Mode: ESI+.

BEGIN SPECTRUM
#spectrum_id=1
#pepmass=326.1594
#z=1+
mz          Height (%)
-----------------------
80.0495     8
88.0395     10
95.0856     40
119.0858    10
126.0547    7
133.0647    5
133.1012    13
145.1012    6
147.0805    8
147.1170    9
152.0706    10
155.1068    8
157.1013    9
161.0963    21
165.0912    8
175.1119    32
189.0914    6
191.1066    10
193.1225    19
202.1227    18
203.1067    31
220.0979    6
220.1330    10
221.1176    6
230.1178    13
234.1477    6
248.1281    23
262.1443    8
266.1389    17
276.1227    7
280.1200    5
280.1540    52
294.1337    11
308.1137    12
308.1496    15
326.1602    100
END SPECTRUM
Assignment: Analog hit: 3-Pyrrolidineacetic acid, 2-carboxy-4-[(1Z,3E,5R)-5-carboxy-1-methyl-1,3-hexadien-1-yl]-, (2S,3S,4S)- | CC(=CC=CC(C)C(=O)O)C1CNC(C(=O)O)C1CC(=O)O | [M+H]+ | delta +14.0157 | +CH2. So [M+H]+ of C16H23NO6. Likely change: one more CH2 (methylated form or homolog). Treat the relationship as a lead only. It comes off at 4.3 min.
Annotated peaks: 80.0495 = C5H6N+; 88.0395 = C3H6NO2+; 95.0856 = C7H11+; 119.0858 = C9H11+; 126.0547 = C6H8NO2+; 133.0647 = C9H9O+; 133.1012 = C10H13+; 147.0805 = C10H11O+; 147.1170 = C11H15+; 152.0706 = C8H10NO2+; 155.1068 = C9H15O2+; 157.1013 = C12H13+; 161.0963 = C11H13O+; 165.0912 = C10H13O2+; 175.1119 = C12H15O+; 189.0914 = C12H13O2+; 191.1066 = C12H15O2+; 193.1225 = C12H17O2+; 202.1227 = C13H16NO+; 203.1067 = C13H15O2+; 220.1330 = C13H18NO2+; 221.1176 = C13H17O3+; 230.1178 = C14H16NO2+ (C2H8O4 lost); 248.1281 = C14H18NO3+ (C2H6O3 lost); 262.1443 = C15H20NO3+ (CH2O2 + H2O lost); 266.1389 = C14H20NO4+ (C2H4O2 lost); 276.1227 = C15H18NO4+ (CH6O2 lost); 280.1540 = C15H22NO4+ (CH2O2 lost); 294.1337 = C15H20NO5+ (CH4O lost); 308.1496 = C16H22NO5+ (H2O lost); 326.1602 = precursor

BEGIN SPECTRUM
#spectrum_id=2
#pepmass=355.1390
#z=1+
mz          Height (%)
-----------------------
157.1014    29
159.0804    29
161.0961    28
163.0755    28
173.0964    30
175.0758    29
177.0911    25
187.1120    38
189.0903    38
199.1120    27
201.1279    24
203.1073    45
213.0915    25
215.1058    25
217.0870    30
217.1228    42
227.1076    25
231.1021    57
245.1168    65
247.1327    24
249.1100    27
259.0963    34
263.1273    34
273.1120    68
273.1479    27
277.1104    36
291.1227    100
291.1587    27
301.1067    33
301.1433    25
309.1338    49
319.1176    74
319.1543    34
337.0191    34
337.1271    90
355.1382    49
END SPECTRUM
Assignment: Ion C17H23O8+, likely [M+H]+ of C17H22O8; structure open. Estimated probability 0.94. It comes off at 4.5 min.
Annotated peaks: 157.1014 = C12H13+; 159.0804 = C11H11O+; 161.0961 = C11H13O+; 163.0755 = C10H11O2+; 173.0964 = C12H13O+; 175.0758 = C11H11O2+; 177.0911 = C11H13O2+; 187.1120 = C13H15O+; 189.0903 = C12H13O2+; 199.1120 = C14H15O+; 201.1279 = C14H17O+; 203.1073 = C13H15O2+; 213.0915 = C14H13O2+; 215.1058 = C14H15O2+; 217.0870 = C13H13O3+; 217.1228 = C14H17O2+; 227.1076 = C15H15O2+; 231.1021 = C14H15O3+; 245.1168 = C15H17O3+; 247.1327 = C15H19O3+; 259.0963 = C15H15O4+ (C2H8O4 lost); 263.1273 = C15H19O4+ (C2H4O4 lost); 273.1120 = C16H17O4+ (CH6O4 lost); 291.1227 = C16H19O5+ (CH2O2 + H2O lost); 301.1067 = C17H17O5+ (3 H2O lost); 309.1338 = C16H21O6+ (CH2O2 lost); 319.1176 = C17H19O6+ (2 H2O lost); 337.1271 = C17H21O7+ (H2O lost); 355.1382 = precursor

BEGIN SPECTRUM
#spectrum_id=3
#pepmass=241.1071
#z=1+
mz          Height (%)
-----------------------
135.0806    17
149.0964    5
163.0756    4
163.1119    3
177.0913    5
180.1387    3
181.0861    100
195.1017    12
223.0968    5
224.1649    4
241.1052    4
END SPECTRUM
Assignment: Ion C12H17O5+, likely [M+H]+ of C12H16O5; structure open. Estimated probability 0.92. It comes off at 4.7 min.
Annotated peaks: 135.0806 = C9H11O+; 149.0964 = C10H13O+ (C2H4O4 lost); 177.0913 = C11H13O2+ (CH2O2 + H2O lost); 181.0861 = C10H13O3+ (C2H4O2 lost); 195.1017 = C11H15O3+ (CH2O2 lost); 223.0968 = C12H15O4+ (H2O lost); 241.1052 = precursor

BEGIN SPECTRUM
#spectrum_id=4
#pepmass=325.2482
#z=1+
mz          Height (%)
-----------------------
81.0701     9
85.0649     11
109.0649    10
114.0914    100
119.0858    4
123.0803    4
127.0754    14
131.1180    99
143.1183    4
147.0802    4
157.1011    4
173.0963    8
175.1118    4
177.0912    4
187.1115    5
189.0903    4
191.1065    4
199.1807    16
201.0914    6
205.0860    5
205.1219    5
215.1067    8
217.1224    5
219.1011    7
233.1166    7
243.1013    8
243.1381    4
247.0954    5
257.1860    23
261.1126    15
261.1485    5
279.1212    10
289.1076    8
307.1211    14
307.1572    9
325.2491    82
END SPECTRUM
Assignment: Composition C18H33N2O3+; not identified further. Estimated probability 1.00. It comes off at 4.2 min.
Annotated peaks: 81.0701 = C6H9+; 85.0649 = C5H9O+; 109.0649 = C7H9O+; 114.0914 = C6H12NO+; 119.0858 = C9H11+; 127.0754 = C7H11O2+; 131.1180 = C6H15N2O+; 143.1183 = C7H15N2O+; 147.0802 = C10H11O+; 157.1011 = C12H13+; 173.0963 = C12H13O+; 177.0912 = C11H13O2+; 199.1807 = C11H23N2O+; 257.1860 = C13H25N2O3+ (C5H8 lost); 325.2491 = precursor

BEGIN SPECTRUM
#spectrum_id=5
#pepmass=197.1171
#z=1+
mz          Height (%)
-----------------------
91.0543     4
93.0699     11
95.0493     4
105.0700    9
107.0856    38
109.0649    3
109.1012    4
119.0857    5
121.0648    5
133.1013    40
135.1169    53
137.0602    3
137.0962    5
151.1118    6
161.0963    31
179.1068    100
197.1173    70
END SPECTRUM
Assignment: Loliolide, C11H16O3, [M+H]+, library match (level 2). SMILES C12(C)CC(O)CC(C)(C)C1=CC(=O)O2. Class: Benzofurans. It comes off at 4.5 min.
Annotated peaks: 91.0543 = C7H7+; 93.0699 = C7H9+; 95.0493 = C6H7O+; 105.0700 = C8H9+ (C3H8O3 lost); 107.0856 = C8H11+ (C3H6O3 lost); 109.0649 = C7H9O+ (C4H8O2 lost); 109.1012 = C8H13+ (C3H4O3 lost); 119.0857 = C9H11+ (C2H6O3 lost); 121.0648 = C8H9O+ (C3H8O2 lost); 133.1013 = C10H13+ (CH2O2 + H2O lost); 135.1169 = C10H15+ (CH2O3 lost); 137.0602 = C8H9O2+ (C3H8O lost); 137.0962 = C9H13O+ (C2H4O2 lost); 151.1118 = C10H15O+ (CH2O2 lost); 161.0963 = C11H13O+ (2 H2O lost); 179.1068 = C11H15O2+ (H2O lost); 197.1173 = precursor

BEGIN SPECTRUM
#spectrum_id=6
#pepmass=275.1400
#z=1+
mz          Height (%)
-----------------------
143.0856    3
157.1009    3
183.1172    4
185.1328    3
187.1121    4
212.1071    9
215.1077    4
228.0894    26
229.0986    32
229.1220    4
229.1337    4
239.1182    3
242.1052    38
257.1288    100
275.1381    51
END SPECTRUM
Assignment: Ion C15H19N2O3+, likely [M+H]+ of C15H18N2O3; structure open. Estimated probability 0.92. It comes off at 4.7 min.
Annotated peaks: 187.1121 = C13H15O+ (C2H4N2O2 lost); 212.1071 = C14H14NO+ (CH5NO2 lost); 215.1077 = C14H15O2+ (CH4N2O lost); 228.0894 = C13H12N2O2+•; 229.1337 = C14H17N2O+ (CH2O2 lost); 242.1052 = C14H14N2O2+•; 257.1288 = C15H17N2O2+ (H2O lost); 275.1381 = precursor

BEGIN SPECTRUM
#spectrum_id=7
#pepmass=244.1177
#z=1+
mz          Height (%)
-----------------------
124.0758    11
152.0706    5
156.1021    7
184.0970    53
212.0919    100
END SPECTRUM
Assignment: Ion C11H18NO5+, likely [M+H]+ of C11H17NO5; structure open. Likely class: Carboxylic acids and derivatives. Estimated probability 0.97. It comes off at 4.7 min.
Annotated peaks: 124.0758 = C7H10NO+; 152.0706 = C8H10NO2+ (C3H8O3 lost); 156.1021 = C8H14NO2+ (C3H4O3 lost); 184.0970 = C9H14NO3+ (C2H4O2 lost); 212.0919 = C10H14NO4+ (CH4O lost)

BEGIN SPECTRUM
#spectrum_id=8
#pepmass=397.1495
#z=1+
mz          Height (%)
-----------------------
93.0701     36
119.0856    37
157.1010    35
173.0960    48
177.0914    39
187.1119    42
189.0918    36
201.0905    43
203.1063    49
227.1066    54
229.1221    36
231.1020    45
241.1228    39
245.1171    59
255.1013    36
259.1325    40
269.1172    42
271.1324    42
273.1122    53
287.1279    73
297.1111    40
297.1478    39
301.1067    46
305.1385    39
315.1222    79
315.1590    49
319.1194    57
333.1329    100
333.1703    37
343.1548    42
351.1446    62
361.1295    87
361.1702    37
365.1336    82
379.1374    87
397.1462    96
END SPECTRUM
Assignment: Unknown. It comes off at 4.7 min.

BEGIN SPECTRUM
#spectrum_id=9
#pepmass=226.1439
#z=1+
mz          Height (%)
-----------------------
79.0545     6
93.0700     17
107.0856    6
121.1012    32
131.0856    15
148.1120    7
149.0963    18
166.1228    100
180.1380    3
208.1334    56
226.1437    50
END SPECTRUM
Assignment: Composition C12H20NO3+; not identified further. Estimated probability 0.99. It comes off at 4.5 min.
Annotated peaks: 79.0545 = C6H7+; 93.0700 = C7H9+; 107.0856 = C8H11+; 121.1012 = C9H13+; 131.0856 = C10H11+ (C2H9NO3 lost); 148.1120 = C10H14N+ (C2H6O3 lost); 149.0963 = C10H13O+ (C2H7NO2 lost); 166.1228 = C10H16NO+ (C2H4O2 lost); 208.1334 = C12H18NO2+ (H2O lost); 226.1437 = precursor

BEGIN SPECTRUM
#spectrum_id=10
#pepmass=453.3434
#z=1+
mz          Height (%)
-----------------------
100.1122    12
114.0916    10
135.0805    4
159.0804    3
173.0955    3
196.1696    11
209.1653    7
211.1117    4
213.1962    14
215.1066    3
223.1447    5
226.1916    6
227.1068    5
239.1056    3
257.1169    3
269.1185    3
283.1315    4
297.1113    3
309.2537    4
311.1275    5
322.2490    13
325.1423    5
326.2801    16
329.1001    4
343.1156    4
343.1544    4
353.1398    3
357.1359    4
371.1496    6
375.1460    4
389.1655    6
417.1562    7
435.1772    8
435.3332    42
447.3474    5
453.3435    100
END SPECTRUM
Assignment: Ion C24H45N4O4+, likely [M+H]+ of C24H44N4O4; structure open. Likely class: Lactams. Estimated probability 0.95. It comes off at 4.5 min.
Annotated peaks: 100.1122 = C6H14N+; 114.0916 = C6H12NO+; 135.0805 = C9H11O+; 159.0804 = C11H11O+; 173.0955 = C12H13O+; 196.1696 = C12H22NO+; 209.1653 = C12H21N2O+; 211.1117 = C15H15O+; 213.1962 = C12H25N2O+; 215.1066 = C14H15O2+; 223.1447 = C12H19N2O2+; 226.1916 = C12H24N3O+; 227.1068 = C15H15O2+; 309.2537 = C18H33N2O2+; 322.2490 = C18H32N3O2+; 326.2801 = C18H36N3O2+; 435.3332 = C24H43N4O3+ (H2O lost); 453.3435 = precursor

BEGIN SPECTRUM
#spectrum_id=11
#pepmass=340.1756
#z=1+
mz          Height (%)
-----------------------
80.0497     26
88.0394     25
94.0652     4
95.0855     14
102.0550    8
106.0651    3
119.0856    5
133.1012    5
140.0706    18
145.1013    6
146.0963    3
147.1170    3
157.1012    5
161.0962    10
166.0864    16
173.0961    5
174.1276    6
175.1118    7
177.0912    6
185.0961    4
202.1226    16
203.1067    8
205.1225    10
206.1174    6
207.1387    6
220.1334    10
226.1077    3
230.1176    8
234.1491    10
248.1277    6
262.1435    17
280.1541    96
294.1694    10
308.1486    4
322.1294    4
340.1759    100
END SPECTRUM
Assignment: Ion C17H26NO6+, likely [M+H]+ of C17H25NO6; structure open. Likely class: Carboxylic acids and derivatives. Estimated probability 0.89. It comes off at 4.6 min.
Annotated peaks: 80.0497 = C5H6N+; 88.0394 = C3H6NO2+; 94.0652 = C6H8N+; 95.0855 = C7H11+; 102.0550 = C4H8NO2+; 119.0856 = C9H11+; 133.1012 = C10H13+; 140.0706 = C7H10NO2+; 157.1012 = C12H13+; 161.0962 = C11H13O+; 166.0864 = C9H12NO2+; 173.0961 = C12H13O+; 174.1276 = C12H16N+; 175.1118 = C12H15O+; 177.0912 = C11H13O2+; 202.1226 = C13H16NO+; 203.1067 = C13H15O2+; 205.1225 = C13H17O2+; 206.1174 = C12H16NO2+; 207.1387 = C13H19O2+; 220.1334 = C13H18NO2+; 230.1176 = C14H16NO2+; 234.1491 = C14H20NO2+; 248.1277 = C14H18NO3+ (C3H8O3 lost); 262.1435 = C15H20NO3+ (C2H6O3 lost); 280.1541 = C15H22NO4+ (C2H4O2 lost); 294.1694 = C16H24NO4+ (CH2O2 lost); 308.1486 = C16H22NO5+ (CH4O lost); 340.1759 = precursor

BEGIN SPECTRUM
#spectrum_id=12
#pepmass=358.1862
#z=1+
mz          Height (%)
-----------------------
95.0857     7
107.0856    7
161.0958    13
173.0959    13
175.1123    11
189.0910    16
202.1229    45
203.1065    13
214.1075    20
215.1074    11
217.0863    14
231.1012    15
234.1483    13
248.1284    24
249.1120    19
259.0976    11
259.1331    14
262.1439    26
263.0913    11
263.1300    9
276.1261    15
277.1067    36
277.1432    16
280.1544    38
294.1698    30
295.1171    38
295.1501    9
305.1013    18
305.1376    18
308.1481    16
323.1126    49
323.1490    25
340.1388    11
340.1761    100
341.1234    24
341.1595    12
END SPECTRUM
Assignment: Composition C17H28NO7+; not identified further. Another ion of the same compound would help confirm this. Estimated probability 0.91. It comes off at 4.3 min.
Annotated peaks: 95.0857 = C7H11+; 107.0856 = C8H11+; 161.0958 = C11H13O+; 173.0959 = C12H13O+; 175.1123 = C12H15O+; 189.0910 = C12H13O2+; 214.1075 = C10H16NO4+; 215.1074 = C14H15O2+; 231.1012 = C14H15O3+; 234.1483 = C14H20NO2+; 248.1284 = C14H18NO3+; 249.1120 = C14H17O4+; 259.0976 = C15H15O4+ (C2H13NO3 lost); 259.1331 = C16H19O3+ (CH9NO4 lost); 262.1439 = C15H20NO3+ (C2H8O4 lost); 263.0913 = C14H15O5+ (C3H13NO2 lost); 277.1067 = C15H17O5+ (C2H11NO2 lost); 277.1432 = C16H21O4+ (CH7NO3 lost); 280.1544 = C15H22NO4+ (C2H6O3 lost); 294.1698 = C16H24NO4+ (CH2O2 + H2O lost); 295.1171 = C15H19O6+ (C2H9NO lost); 305.1376 = C17H21O5+ (2 H2O + NH3 lost); 308.1481 = C16H22NO5+ (CH6O2 lost); 323.1490 = C17H23O6+ (H2O + NH3 lost); 340.1761 = C17H26NO6+ (H2O lost); 341.1595 = C17H25O7+ (NH3 lost)

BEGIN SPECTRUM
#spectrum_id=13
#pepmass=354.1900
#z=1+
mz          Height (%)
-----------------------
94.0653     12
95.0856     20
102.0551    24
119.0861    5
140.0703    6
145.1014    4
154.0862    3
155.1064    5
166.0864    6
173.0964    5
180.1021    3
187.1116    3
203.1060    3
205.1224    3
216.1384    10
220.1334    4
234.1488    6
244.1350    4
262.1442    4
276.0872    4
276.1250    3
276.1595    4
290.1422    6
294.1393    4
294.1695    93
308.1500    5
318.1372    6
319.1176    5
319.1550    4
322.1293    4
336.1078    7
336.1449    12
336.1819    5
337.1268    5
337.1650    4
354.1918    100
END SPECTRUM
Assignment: Composition C18H28NO6+; not identified further. Estimated probability 0.99. It comes off at 4.7 min.
Annotated peaks: 94.0653 = C6H8N+; 95.0856 = C7H11+; 102.0551 = C4H8NO2+; 119.0861 = C9H11+; 140.0703 = C7H10NO2+; 155.1064 = C9H15O2+; 166.0864 = C9H12NO2+; 173.0964 = C12H13O+; 216.1384 = C14H18NO+; 220.1334 = C13H18NO2+; 234.1488 = C14H20NO2+; 262.1442 = C15H20NO3+ (C3H8O3 lost); 276.1595 = C16H22NO3+ (C2H6O3 lost); 294.1695 = C16H24NO4+ (C2H4O2 lost); 308.1500 = C16H22NO5+ (C2H6O lost); 319.1550 = C18H23O5+ (H2O + NH3 lost); 336.1819 = C18H26NO5+ (H2O lost); 337.1650 = C18H25O6+ (NH3 lost); 354.1918 = precursor

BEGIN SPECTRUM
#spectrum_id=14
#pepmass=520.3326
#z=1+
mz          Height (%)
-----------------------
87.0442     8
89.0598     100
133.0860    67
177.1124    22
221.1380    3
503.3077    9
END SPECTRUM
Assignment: Neutral formula C22H46O12 ([M+NH4]+); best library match undecaethylene glycol, SMILES OCCOCCOCCOCCOCCOCCOCCOCCOCCOCCOCCO. Compound class: Organic oxygen compounds > Organooxygen compounds. It comes off at 4.2 min.
Annotated peaks: 87.0442 = C4H7O2+; 89.0598 = C4H9O2+ (piece *CCOCCO); 133.0860 = C6H13O3+ (piece *CCOCCOCCO); 177.1124 = C8H17O4+ (piece *CCOCCOCCOCCO); 221.1380 = C10H21O5+ (piece *CCOCCOCCOCCOCCO); 503.3077 = C22H47O12+ (NH3 lost)

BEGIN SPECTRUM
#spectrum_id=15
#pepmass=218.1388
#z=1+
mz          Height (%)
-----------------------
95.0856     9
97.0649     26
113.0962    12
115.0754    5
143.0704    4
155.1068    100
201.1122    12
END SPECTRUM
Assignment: Composition C10H20NO4+; not identified further. Estimated probability 1.00. It comes off at 4.4 min.
Annotated peaks: 95.0856 = C7H11+; 97.0649 = C6H9O+; 113.0962 = C7H13O+; 115.0754 = C6H11O2+; 143.0704 = C7H11O3+ (C3H9NO lost); 155.1068 = C9H15O2+ (CH5NO2 lost); 201.1122 = C10H17O4+ (NH3 lost)

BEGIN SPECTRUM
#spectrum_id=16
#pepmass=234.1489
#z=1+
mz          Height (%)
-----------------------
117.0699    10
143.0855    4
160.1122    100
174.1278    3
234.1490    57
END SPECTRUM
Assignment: Composition C14H20NO2+; not identified further. Estimated probability 1.00. It comes off at 4.2 min.
Annotated peaks: 117.0699 = C9H9+; 160.1122 = C11H14N+ (C3H6O2 lost); 234.1490 = precursor

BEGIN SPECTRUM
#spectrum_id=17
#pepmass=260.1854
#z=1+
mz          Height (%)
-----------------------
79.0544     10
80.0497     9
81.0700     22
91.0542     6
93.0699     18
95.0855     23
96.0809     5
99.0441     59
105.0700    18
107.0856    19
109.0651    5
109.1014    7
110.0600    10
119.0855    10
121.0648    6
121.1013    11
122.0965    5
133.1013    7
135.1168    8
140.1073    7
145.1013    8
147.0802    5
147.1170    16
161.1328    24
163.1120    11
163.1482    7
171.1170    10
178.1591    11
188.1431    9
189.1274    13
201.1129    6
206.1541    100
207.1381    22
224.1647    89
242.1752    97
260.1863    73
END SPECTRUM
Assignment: Composition C13H26NO4+; not identified further. Estimated probability 0.99. It comes off at 4.2 min.
Annotated peaks: 79.0544 = C6H7+; 80.0497 = C5H6N+; 81.0700 = C6H9+; 91.0542 = C7H7+; 93.0699 = C7H9+; 95.0855 = C7H11+; 96.0809 = C6H10N+; 99.0441 = C5H7O2+; 105.0700 = C8H9+; 107.0856 = C8H11+; 109.0651 = C7H9O+; 109.1014 = C8H13+; 110.0600 = C6H8NO+; 119.0855 = C9H11+; 121.0648 = C8H9O+; 121.1013 = C9H13+; 122.0965 = C8H12N+; 133.1013 = C10H13+; 135.1168 = C10H15+; 140.1073 = C8H14NO+; 147.0802 = C10H11O+; 147.1170 = C11H15+; 161.1328 = C12H17+ (CH9NO4 lost); 163.1120 = C11H15O+ (C2H11NO3 lost); 163.1482 = C12H19+ (CH7NO4 lost); 171.1170 = C13H15+ (H11NO4 lost); 178.1591 = C12H20N+ (CH6O4 lost); 188.1431 = C13H18N+ (H8O4 lost); 189.1274 = C13H17O+ (H9NO3 lost); 201.1129 = C10H17O4+ (C3H9N lost); 206.1541 = C13H20NO+ (3 H2O lost); 207.1381 = C13H19O2+ (2 H2O + NH3 lost); 224.1647 = C13H22NO2+ (2 H2O lost); 242.1752 = C13H24NO3+ (H2O lost); 260.1863 = precursor

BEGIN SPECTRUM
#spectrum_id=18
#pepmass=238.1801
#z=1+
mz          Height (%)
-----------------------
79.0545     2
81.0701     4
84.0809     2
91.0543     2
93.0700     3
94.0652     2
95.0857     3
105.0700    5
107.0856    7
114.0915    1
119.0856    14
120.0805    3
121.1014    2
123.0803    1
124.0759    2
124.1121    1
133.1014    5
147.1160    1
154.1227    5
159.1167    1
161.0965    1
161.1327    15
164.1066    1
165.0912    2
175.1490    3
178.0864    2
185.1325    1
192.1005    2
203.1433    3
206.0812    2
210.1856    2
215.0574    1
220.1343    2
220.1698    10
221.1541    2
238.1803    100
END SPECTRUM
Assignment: Composition C14H24NO2+; not identified further. Estimated probability 0.98. It comes off at 4.6 min.
Annotated peaks: 79.0545 = C6H7+; 81.0701 = C6H9+; 84.0809 = C5H10N+; 91.0543 = C7H7+; 93.0700 = C7H9+; 94.0652 = C6H8N+; 95.0857 = C7H11+; 105.0700 = C8H9+; 107.0856 = C8H11+; 114.0915 = C6H12NO+; 119.0856 = C9H11+; 120.0805 = C8H10N+; 121.1014 = C9H13+; 123.0803 = C8H11O+; 124.0759 = C7H10NO+; 124.1121 = C8H14N+; 133.1014 = C10H13+; 147.1160 = C11H15+ (C3H9NO2 lost); 154.1227 = C9H16NO+ (C5H8O lost); 159.1167 = C12H15+ (C2H9NO2 lost); 161.0965 = C11H13O+ (C3H11NO lost); 161.1327 = C12H17+ (C2H7NO2 lost); 164.1066 = C10H14NO+ (C4H10O lost); 165.0912 = C10H13O2+ (C4H11N lost); 175.1490 = C13H19+ (CH5NO2 lost); 185.1325 = C14H17+ (2 H2O + NH3 lost); 203.1433 = C14H19O+ (H2O + NH3 lost); 210.1856 = C13H24NO+ (CO lost); 220.1698 = C14H22NO+ (H2O lost); 221.1541 = C14H21O2+ (NH3 lost); 238.1803 = precursor

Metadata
Source given for the study: environmental samples
MS platform: Q Exactive
Latitude and longitude as deposited: 34.85 N, 121.56 W
Extract: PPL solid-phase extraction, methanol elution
Material: seawater dissolved organic matter
Method: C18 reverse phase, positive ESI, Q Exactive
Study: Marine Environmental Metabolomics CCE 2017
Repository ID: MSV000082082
